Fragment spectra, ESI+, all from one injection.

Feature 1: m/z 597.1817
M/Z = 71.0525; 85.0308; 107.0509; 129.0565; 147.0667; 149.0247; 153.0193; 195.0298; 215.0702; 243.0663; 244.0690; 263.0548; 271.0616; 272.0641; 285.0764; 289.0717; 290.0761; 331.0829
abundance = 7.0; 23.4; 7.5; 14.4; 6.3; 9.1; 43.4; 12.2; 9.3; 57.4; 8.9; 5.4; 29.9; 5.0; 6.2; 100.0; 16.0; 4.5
C27H33O15+; most likely C27H32O15 as [M+H]+. No structure assigned. Likely class: Flavonoids. (p = 0.99). RT 3.2 min.
Peak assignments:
107.0509 = C7H7O+
129.0565 = C6H9O3+
147.0667 = C6H11O4+
149.0247 = C8H5O3+
153.0193 = C7H5O4+
195.0298 = C9H7O5+
215.0702 = C13H11O3+
243.0663 = C14H11O4+
263.0548 = C13H11O6+
271.0616 = C15H11O5+
285.0764 = C16H13O5+
289.0717 = C15H13O6+
331.0829 = C17H15O7+

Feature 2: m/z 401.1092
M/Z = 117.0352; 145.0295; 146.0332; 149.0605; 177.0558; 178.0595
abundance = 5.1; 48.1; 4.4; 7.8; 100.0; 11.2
C17H21O11+; most likely C17H20O11 as [M+H]+. No structure assigned. (p = 0.96). RT 3.0 min.
Peak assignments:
117.0352 = C8H5O+
145.0295 = C9H5O2+
149.0605 = C9H9O2+
177.0558 = C10H9O3+

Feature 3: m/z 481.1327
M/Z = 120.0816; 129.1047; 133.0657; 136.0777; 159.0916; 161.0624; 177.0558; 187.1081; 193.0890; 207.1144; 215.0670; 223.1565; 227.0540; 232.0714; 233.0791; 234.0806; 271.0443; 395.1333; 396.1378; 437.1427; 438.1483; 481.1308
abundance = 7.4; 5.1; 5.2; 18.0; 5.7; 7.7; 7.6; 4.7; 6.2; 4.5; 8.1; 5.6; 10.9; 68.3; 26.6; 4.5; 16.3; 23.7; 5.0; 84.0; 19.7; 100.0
C20H26NaO12+; most likely C20H26O12 as [M+Na]+. No structure assigned. Likely class: Organooxygen compounds. (p = 0.94). RT 3.3 min.
Peak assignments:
133.0657 = C9H9O+
161.0624 = C10H9O2+
177.0558 = C10H9O3+
193.0890 = C11H13O3+
227.0540 = C8H12NaO6+
233.0791 = C11H14NaO4+
395.1333 = C17H24NaO9+
437.1427 = C19H26NaO10+
481.1308 = C20H26NaO12+ precursor
Ranked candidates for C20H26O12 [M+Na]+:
19% COc1cc(C=CCO)cc(OC)c1OC1OC(COC(=O)CC(=O)O)C(O)C(O)C1O (in silico)
81% something else

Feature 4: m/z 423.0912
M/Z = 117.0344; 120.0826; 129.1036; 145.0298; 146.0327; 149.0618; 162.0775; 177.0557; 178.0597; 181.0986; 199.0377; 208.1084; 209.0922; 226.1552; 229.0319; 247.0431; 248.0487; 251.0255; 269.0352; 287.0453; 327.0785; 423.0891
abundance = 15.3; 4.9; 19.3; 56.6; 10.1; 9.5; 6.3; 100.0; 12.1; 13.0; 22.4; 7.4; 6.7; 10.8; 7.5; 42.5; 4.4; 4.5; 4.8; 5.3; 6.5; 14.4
No confident match or formula. RT 3.0 min.

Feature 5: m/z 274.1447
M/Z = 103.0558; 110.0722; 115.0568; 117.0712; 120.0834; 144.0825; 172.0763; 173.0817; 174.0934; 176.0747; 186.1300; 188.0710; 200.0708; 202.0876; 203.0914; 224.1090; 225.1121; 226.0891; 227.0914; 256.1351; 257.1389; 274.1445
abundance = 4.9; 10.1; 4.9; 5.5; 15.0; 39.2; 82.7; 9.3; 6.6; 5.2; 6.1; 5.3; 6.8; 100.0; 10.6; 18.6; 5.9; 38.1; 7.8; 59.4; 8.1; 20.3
C16H20NO3+; most likely C16H19NO3 as [M+H]+. No structure assigned. Likely class: Quinolines and derivatives. (p = 0.91). RT 3.3 min.
Peak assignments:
103.0558 = C8H7+
117.0712 = C9H9+
144.0825 = C10H10N+
172.0763 = C11H10NO+
174.0934 = C11H12NO+
186.1300 = C13H16N+
188.0710 = C11H10NO2+
200.0708 = C12H10NO2+
202.0876 = C12H12NO2+
224.1090 = C15H14NO+
226.0891 = C14H12NO2+
256.1351 = C16H18NO2+
274.1445 = C16H20NO3+ precursor
Ranked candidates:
14% COc1c(CC2OC2(C)C)c(=O)n(C)c2ccccc12 as [M+H]+
11% Edulinine, COc1c(CC(O)C(C)(C)O)c(=O)n(C)c2ccccc12 as [M+H-H2O]+
11% Orijanone, COc1c(CC(=O)C(C)C)c(=O)n(C)c2ccccc12 as [M+H]+
6% COc1c2c(nc3c(C)cccc13)OC(C(C)(C)O)C2 as [M+H]+ (in silico)
58% something else

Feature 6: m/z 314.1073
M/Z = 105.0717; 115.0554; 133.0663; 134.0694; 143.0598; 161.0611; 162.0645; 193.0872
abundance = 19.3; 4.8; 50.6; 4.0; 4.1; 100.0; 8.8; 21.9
Ion formula C14H20NO5S+; adduct and structure open. (p = 0.99). RT 3.1 min.
Peak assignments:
105.0717 = C8H9+
115.0554 = C9H7+
133.0663 = C9H9O+
161.0611 = C10H9O2+
193.0872 = C11H13O3+

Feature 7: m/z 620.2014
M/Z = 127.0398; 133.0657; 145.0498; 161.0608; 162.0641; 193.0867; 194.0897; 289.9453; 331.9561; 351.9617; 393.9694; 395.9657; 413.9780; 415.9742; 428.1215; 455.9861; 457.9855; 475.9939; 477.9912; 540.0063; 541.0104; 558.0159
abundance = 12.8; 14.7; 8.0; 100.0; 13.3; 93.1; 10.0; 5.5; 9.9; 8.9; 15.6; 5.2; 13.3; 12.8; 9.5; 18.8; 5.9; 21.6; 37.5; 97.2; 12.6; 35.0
Unassigned. RT 3.2 min.

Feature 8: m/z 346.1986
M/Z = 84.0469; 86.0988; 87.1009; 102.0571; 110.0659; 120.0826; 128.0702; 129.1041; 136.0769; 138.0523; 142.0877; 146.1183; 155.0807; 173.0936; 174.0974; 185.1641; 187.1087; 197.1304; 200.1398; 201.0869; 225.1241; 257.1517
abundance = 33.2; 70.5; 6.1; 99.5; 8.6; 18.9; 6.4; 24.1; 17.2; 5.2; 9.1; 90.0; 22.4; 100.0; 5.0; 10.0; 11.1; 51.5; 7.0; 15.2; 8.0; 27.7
C15H28N3O6+; most likely C15H27N3O6 as [M+H]+. No structure assigned. (p = 0.94). RT 3.3 min.
Peak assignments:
102.0571 = C4H8NO2+
120.0826 = C8H10N+
128.0702 = C6H10NO2+
129.1041 = C6H13N2O+
136.0769 = C8H10NO+
142.0877 = C7H12NO2+
146.1183 = C7H16NO2+
173.0936 = C7H13N2O3+
187.1087 = C8H15N2O3+
197.1304 = C10H17N2O2+
200.1398 = C9H18N3O2+
201.0869 = C8H13N2O4+
225.1241 = C11H17N2O3+
257.1517 = C12H21N2O4+
Ranked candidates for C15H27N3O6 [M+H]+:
11% COC(=O)C(CC(C)C)NC(=O)C(CCC(=O)O)NC(=O)C(C)N (in silico)
5% CCC(C)C(NC(=O)C(CCC(=O)O)NC(=O)C(C)N)C(=O)OC (in silico)
3% COC(=O)C(CC(C)C)NC(=O)C(C)NC(=O)C(N)CCC(=O)O (in silico)
81% something else

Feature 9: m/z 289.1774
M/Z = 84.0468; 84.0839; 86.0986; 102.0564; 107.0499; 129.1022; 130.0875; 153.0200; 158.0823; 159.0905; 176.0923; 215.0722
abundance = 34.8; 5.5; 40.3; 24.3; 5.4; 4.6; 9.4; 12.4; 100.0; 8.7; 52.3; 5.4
C13H25N2O5+; most likely C13H24N2O5 as [M+H]+. No structure assigned. Likely class: Carboxylic acids and derivatives. (p = 0.97). RT 3.2 min.
Peak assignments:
86.0986 = C5H12N+
102.0564 = C4H8NO2+
107.0499 = C7H7O+
129.1022 = C6H13N2O+
130.0875 = C6H12NO2+
153.0200 = C7H5O4+
158.0823 = C7H12NO3+
176.0923 = C7H14NO4+
Ranked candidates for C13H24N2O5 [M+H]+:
13% CCOC(=O)C(CCC(=O)O)NC(=O)C(N)C(C)CC (in silico)
87% something else

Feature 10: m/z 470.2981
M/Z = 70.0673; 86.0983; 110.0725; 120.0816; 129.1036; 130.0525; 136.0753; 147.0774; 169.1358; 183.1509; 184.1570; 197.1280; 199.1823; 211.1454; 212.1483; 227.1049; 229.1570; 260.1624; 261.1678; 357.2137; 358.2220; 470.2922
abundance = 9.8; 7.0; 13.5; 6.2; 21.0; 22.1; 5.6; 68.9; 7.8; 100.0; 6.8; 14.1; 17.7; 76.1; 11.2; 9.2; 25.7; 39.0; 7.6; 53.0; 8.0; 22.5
C22H40N5O6+; most likely C22H39N5O6 as [M+H]+. No structure assigned. Likely class: Polypeptides. (p = 0.92). RT 3.3 min.
Peak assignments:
70.0673 = C4H8N+
86.0983 = C5H12N+
110.0725 = C5H8N3+
120.0816 = C8H10N+
129.1036 = C6H13N2O+
130.0525 = C5H8NO3+
147.0774 = C5H11N2O3+
169.1358 = C9H17N2O+
183.1509 = C10H19N2O+
199.1823 = C11H23N2O+
211.1454 = C11H19N2O2+
227.1049 = C10H15N2O4+
229.1570 = C11H21N2O3+
260.1624 = C11H22N3O4+
357.2137 = C16H29N4O5+
358.2220 = C18H32NO6+

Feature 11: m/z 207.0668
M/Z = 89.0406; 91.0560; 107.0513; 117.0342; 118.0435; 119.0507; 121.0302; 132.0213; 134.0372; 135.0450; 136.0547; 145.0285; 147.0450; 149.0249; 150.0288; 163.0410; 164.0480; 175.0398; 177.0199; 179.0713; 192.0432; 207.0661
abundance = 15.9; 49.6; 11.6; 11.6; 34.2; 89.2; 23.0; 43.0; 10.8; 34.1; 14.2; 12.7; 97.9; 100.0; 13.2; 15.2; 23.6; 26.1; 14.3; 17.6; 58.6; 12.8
Ion formula C11H11O4+; adduct and structure open. (p = 1.00). RT 3.1 min.
Peak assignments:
89.0406 = C7H5+
91.0560 = C7H7+
107.0513 = C7H7O+
117.0342 = C8H5O+
119.0507 = C8H7O+
121.0302 = C7H5O2+
135.0450 = C8H7O2+
145.0285 = C9H5O2+
147.0450 = C9H7O2+
149.0249 = C8H5O3+
163.0410 = C9H7O3+
175.0398 = C10H7O3+
177.0199 = C9H5O4+
179.0713 = C10H11O3+
207.0661 = C11H11O4+ precursor

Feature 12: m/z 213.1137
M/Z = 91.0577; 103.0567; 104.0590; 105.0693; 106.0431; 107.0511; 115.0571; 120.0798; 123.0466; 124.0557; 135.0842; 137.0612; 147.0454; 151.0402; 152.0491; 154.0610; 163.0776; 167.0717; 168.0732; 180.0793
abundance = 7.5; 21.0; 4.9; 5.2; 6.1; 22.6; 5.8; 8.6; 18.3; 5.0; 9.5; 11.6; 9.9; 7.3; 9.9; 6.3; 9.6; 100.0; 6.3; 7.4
C11H17O4+; most likely C11H16O4 as [M+H]+. No structure assigned. Likely class: Phenols. (p = 0.99). RT 2.9 min.
Peak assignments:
105.0693 = C8H9+
107.0511 = C7H7O+
123.0466 = C7H7O2+
137.0612 = C8H9O2+
147.0454 = C9H7O2+
151.0402 = C8H7O3+
163.0776 = C10H11O2+
167.0717 = C9H11O3+

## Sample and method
Source given for the study: food metagenome
Instrument: maXis
Study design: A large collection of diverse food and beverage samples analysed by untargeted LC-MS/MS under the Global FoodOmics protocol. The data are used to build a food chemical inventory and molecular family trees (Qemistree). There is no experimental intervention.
Run details: material: flesh of satsuma mandarin, conventionally grown, whole foods la jolla; method: dilution 1x
Title: GFOP - subsets - Qemistree
Tags: food, global foodomics
